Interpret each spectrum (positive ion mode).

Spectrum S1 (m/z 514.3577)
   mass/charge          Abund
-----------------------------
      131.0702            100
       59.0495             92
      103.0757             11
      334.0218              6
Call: Likely formula C24H48O10 ([M+NH4]+, ion C24H52NO10+). (p = 0.98). Retention 277 s.
Assigned peaks: 131.0702 C6H11O3+ | 103.0757 C5H11O2+ | 59.0495 C3H7O+
Ranked candidates for C24H48O10 [M+NH4]+: 0.16 CC(O)COC(C)COC(C)COC(C)COC(C)COC(C)COC(C)COC(C)C(=O)O (in silico) | 0.08 CC(O)COC(C)COC(C)COC(C)C(=O)OC(C)COC(C)COC(C)COC(C)CO | 0.04 CC(O)COC(C)COC(C)COC(C)COC(C)COC(C)COC(C)COCCC(=O)O | 0.72 not listed

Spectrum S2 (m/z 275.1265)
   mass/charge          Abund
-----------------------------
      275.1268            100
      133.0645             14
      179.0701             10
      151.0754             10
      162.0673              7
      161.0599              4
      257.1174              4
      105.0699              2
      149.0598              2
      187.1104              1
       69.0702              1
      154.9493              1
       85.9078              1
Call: Composition C16H19O4+; not identified further. (p = 0.99). Retention 265 s.
Assigned peaks: 275.1268 precursor | 257.1174 C16H17O3+ loss of H2O | 179.0701 C10H11O3+ loss of C6H8O | 162.0673 C10H10O2+• | 161.0599 C10H9O2+ | 151.0754 C9H11O2+ | 149.0598 C9H9O2+ | 133.0645 C9H9O+ | 105.0699 C8H9+ | 69.0702 C5H9+

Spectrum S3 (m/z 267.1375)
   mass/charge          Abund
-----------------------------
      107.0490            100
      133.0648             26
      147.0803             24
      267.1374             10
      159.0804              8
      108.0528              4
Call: Composition C18H19O2+; not identified further. (p = 1.00). Retention 222 s.
Assigned peaks: 267.1374 precursor | 159.0804 C11H11O+ | 147.0803 C10H11O+ | 133.0648 C9H9O+ | 107.0490 C7H7O+

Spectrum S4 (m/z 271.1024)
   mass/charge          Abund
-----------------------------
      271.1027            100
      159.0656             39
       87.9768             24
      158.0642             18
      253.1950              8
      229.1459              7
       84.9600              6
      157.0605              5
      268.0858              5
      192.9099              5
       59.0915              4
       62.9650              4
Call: No confident match or formula. Retention 238 s.

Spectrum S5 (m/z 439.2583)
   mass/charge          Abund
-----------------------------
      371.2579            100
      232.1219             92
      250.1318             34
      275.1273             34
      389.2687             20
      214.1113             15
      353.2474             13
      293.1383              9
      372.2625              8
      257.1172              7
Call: No annotation. Retention 254 s.

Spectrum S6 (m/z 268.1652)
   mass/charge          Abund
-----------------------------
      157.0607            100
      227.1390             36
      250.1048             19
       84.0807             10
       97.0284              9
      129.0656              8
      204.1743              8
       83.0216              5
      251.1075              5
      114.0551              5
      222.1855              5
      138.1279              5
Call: Composition C13H22N3O3+; not identified further. Another ion of the same compound would help confirm this. (p = 0.98). Retention 250 s.
Assigned peaks: 227.1390 C11H19N2O3+ loss of C2H3N | 157.0607 C6H9N2O3+ | 138.1279 C9H16N+ | 129.0656 C5H9N2O2+ | 114.0551 C5H8NO2+ | 97.0284 C5H5O2+ | 84.0807 C5H10N+

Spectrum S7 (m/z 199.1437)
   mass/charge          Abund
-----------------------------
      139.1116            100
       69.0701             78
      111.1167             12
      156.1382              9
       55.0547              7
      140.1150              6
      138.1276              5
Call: Composition C10H19N2O2+; not identified further. (p = 1.00). Retention 253 s.
Assigned peaks: 156.1382 C9H18NO+ loss of HNCO | 139.1116 C9H15O+ loss of CH4N2O | 138.1276 C9H16N+ loss of CH3NO2 | 111.1167 C8H15+ loss of C2H4N2O2 | 69.0701 C5H9+ | 55.0547 C4H7+

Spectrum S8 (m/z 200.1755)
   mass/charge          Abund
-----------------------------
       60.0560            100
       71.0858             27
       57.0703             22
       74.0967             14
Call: Likely formula C10H21N3O ([M+H]+, ion C10H22N3O+). (p = 0.99). Retention 225 s.
Assigned peaks: 74.0967 C4H12N+ | 71.0858 C5H11+ | 57.0703 C4H9+
Ranked candidates for C10H21N3O [M+H]+: 0.10 N-(diaminomethylidene)nonanamide, CCCCCCCCC(=O)N=C(N)N (in silico) | 0.90 not listed

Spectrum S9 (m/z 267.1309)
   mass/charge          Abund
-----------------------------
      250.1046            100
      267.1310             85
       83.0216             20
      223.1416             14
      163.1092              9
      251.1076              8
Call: Likely formula C11H20N2O4 ([M+Na]+, ion C11H20N2NaO4+). (p = 0.98). Retention 253 s.
Assigned peaks: 267.1310 precursor | 250.1046 C11H17NNaO4+ loss of NH3 | 223.1416 C10H20N2NaO2+ loss of CO2 | 163.1092 C9H16NaO+
Ranked candidates for C11H20N2O4 [M+Na]+: 0.25 2-(carbamoylcarbamoyl)-2-ethyl-3-methylhexanoic acid, CCCC(C)C(CC)(C(=O)O)C(=O)NC(N)=O | 0.75 not listed

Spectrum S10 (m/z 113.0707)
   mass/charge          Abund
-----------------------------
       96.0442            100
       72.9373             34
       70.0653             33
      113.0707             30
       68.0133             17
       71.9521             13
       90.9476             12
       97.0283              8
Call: Likely formula C5H8N2O ([M+H]+, ion C5H9N2O+). (p = 0.94). Retention 237 s.
Assigned peaks: 113.0707 precursor | 96.0442 C5H6NO+ loss of NH3 | 70.0653 C4H8N+ loss of HNCO | 68.0133 C3H2NO+ loss of C2H7N

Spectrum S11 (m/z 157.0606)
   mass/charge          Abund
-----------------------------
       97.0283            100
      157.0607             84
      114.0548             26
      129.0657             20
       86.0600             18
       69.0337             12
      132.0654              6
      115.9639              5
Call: Composition C6H9N2O3+; not identified further. Likely class: Diazines. Possibly formed in the source. (p = 1.00). Retention 258 s.
Assigned peaks: 157.0607 precursor | 129.0657 C5H9N2O2+ loss of CO | 114.0548 C5H8NO2+ loss of HNCO | 97.0283 C5H5O2+ loss of CH4N2O | 86.0600 C4H8NO+ loss of C2HNO2 | 69.0337 C4H5O+ loss of C2H4N2O2

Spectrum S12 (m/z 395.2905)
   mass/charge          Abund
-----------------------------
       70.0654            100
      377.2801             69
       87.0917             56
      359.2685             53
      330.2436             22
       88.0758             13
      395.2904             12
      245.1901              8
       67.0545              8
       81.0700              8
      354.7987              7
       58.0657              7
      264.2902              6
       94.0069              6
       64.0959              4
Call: Likely formula C22H38N2O4 ([M+H]+, ion C22H39N2O4+). (p = 0.82). Retention 271 s.
Assigned peaks: 395.2904 precursor | 377.2801 C22H37N2O3+ loss of H2O | 359.2685 C22H35N2O2+ loss of 2 H2O | 330.2436 C21H32NO2+ loss of CH7NO2 | 245.1901 C17H25O+ | 88.0758 C4H10NO+ | 87.0917 C4H11N2+ | 81.0700 C6H9+ | 70.0654 C4H8N+ | 67.0545 C5H7+ | 58.0657 C3H8N+

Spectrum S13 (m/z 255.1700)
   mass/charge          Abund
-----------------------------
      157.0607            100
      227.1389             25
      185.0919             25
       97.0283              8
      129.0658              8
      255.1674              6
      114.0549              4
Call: Likely formula C13H22N2O3 ([M+H]+, ion C13H23N2O3+). Likely class: Diazines. (p = 0.97). Retention 264 s.
Assigned peaks: 255.1674 precursor | 227.1389 C11H19N2O3+ loss of C2H4 | 185.0919 C8H13N2O3+ loss of C5H10 | 157.0607 C6H9N2O3+ loss of C7H14 | 129.0658 C5H9N2O2+ | 114.0549 C5H8NO2+ | 97.0283 C5H5O2+
Ranked candidates for C13H22N2O3 [M+H]+: 0.13 1,5-diethyl-5-pentan-2-yl-1,3-diazinane-2,4,6-trione, CCCC(C)C1(CC)C(=O)NC(=O)N(CC)C1=O | 0.04 5,5-diethyl-1-pentan-3-yl-1,3-diazinane-2,4,6-trione, CCC(CC)N1C(=O)NC(=O)C(CC)(CC)C1=O | 0.83 not listed

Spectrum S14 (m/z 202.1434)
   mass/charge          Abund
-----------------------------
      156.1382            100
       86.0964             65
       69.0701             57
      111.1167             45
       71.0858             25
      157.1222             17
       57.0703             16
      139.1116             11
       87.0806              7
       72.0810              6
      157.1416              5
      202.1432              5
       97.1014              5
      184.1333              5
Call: Likely formula C10H19NO3 ([M+H]+, ion C10H20NO3+). (p = 0.99). Retention 254 s.
Assigned peaks: 202.1432 precursor | 184.1333 C10H18NO2+ loss of H2O | 157.1222 C9H17O2+ loss of CH3NO | 156.1382 C9H18NO+ loss of CH2O2 | 139.1116 C9H15O+ loss of CH5NO2 | 111.1167 C8H15+ loss of C2H5NO3 | 97.1014 C7H13+ | 87.0806 C5H11O+ | 86.0964 C5H12N+ | 72.0810 C4H10N+ | 71.0858 C5H11+ | 69.0701 C5H9+ | 57.0703 C4H9+

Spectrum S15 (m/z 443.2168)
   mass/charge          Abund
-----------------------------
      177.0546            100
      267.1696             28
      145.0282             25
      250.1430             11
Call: Composition C24H31N2O6+; not identified further. (p = 0.95). Retention 216 s.
Assigned peaks: 267.1696 C14H23N2O3+ | 250.1430 C14H20NO3+ | 177.0546 C10H9O3+ | 145.0282 C9H5O2+

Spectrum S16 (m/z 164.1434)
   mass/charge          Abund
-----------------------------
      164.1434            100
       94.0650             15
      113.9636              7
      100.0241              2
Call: Likely formula C11H17N ([M+H]+, ion C11H18N+). (p = 0.97). Retention 220 s.
Assigned peaks: 164.1434 precursor | 94.0650 C6H8N+ loss of C5H10

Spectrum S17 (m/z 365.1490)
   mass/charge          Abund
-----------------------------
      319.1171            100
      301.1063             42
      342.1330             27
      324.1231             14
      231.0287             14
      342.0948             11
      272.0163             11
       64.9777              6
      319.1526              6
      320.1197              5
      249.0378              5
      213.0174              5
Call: Not annotated. Retention 239 s.

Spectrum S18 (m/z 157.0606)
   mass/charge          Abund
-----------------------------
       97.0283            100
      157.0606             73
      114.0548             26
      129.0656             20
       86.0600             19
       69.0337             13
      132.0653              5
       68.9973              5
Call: Composition C6H9N2O3+; not identified further. Likely class: Diazines. Possibly formed in the source. (p = 1.00). Retention 237 s.
Assigned peaks: 157.0606 precursor | 129.0656 C5H9N2O2+ loss of CO | 114.0548 C5H8NO2+ loss of HNCO | 97.0283 C5H5O2+ loss of CH4N2O | 86.0600 C4H8NO+ loss of C2HNO2 | 69.0337 C4H5O+ loss of C2H4N2O2 | 68.9973 C3HO2+ loss of C3H8N2O

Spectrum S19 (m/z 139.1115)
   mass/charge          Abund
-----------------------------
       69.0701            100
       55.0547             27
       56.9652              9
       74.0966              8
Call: Composition C9H15O+; not identified further. (p = 0.99). Retention 251 s.
Assigned peaks: 69.0701 C5H9+ loss of C4H6O | 55.0547 C4H7+ loss of C5H8O

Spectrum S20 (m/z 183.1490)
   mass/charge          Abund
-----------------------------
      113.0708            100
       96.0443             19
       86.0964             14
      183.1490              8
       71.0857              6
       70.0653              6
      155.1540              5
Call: Composition C10H19N2O+; not identified further. (p = 1.00). Retention 235 s.
Assigned peaks: 183.1490 precursor | 155.1540 C9H19N2+ loss of CO | 113.0708 C5H9N2O+ loss of C5H10 | 96.0443 C5H6NO+ loss of C5H13N | 86.0964 C5H12N+ loss of C5H7NO | 71.0857 C5H11+ | 70.0653 C4H8N+

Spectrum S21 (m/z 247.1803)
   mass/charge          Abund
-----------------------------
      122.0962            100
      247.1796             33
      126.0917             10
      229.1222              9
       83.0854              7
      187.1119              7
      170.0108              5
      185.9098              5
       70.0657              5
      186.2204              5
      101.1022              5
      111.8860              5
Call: Composition C15H23N2O+; not identified further. (p = 0.98). Retention 247 s.
Assigned peaks: 247.1796 precursor | 187.1119 C13H15O+ loss of C2H8N2 | 126.0917 C7H12NO+ | 122.0962 C8H12N+ | 83.0854 C6H11+ | 70.0657 C4H8N+

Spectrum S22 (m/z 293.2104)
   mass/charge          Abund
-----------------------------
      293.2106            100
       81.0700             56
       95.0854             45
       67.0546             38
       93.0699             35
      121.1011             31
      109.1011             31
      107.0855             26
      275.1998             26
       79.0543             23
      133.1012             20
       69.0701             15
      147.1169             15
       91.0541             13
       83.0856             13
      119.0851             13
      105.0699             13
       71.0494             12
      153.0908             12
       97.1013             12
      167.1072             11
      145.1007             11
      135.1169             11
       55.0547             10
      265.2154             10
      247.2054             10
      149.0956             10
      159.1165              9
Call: Composition C18H29O3+; not identified further. Likely class: Fatty Acyls. (p = 1.00). Retention 257 s.
Assigned peaks: 293.2106 precursor | 275.1998 C18H27O2+ loss of H2O | 265.2154 C17H29O2+ loss of CO | 247.2054 C17H27O+ loss of CH2O2 | 167.1072 C10H15O2+ | 159.1165 C12H15+ | 153.0908 C9H13O2+ | 149.0956 C10H13O+ | 147.1169 C11H15+ | 145.1007 C11H13+ | 135.1169 C10H15+ | 133.1012 C10H13+ | 121.1011 C9H13+ | 119.0851 C9H11+ | 109.1011 C8H13+ | 107.0855 C8H11+ | 105.0699 C8H9+ | 97.1013 C7H13+ | 95.0854 C7H11+ | 93.0699 C7H9+ | 91.0541 C7H7+ | 83.0856 C6H11+ | 81.0700 C6H9+ | 79.0543 C6H7+ | 71.0494 C4H7O+ | 69.0701 C5H9+ | 67.0546 C5H7+ | 55.0547 C4H7+

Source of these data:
Organism: Rattus
Instrument: Q Exactive
Preparation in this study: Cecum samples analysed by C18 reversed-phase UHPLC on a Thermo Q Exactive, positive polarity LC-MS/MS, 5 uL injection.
Material: cecum
Method: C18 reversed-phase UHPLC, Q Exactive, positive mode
Project: SEED - Rat Cecum
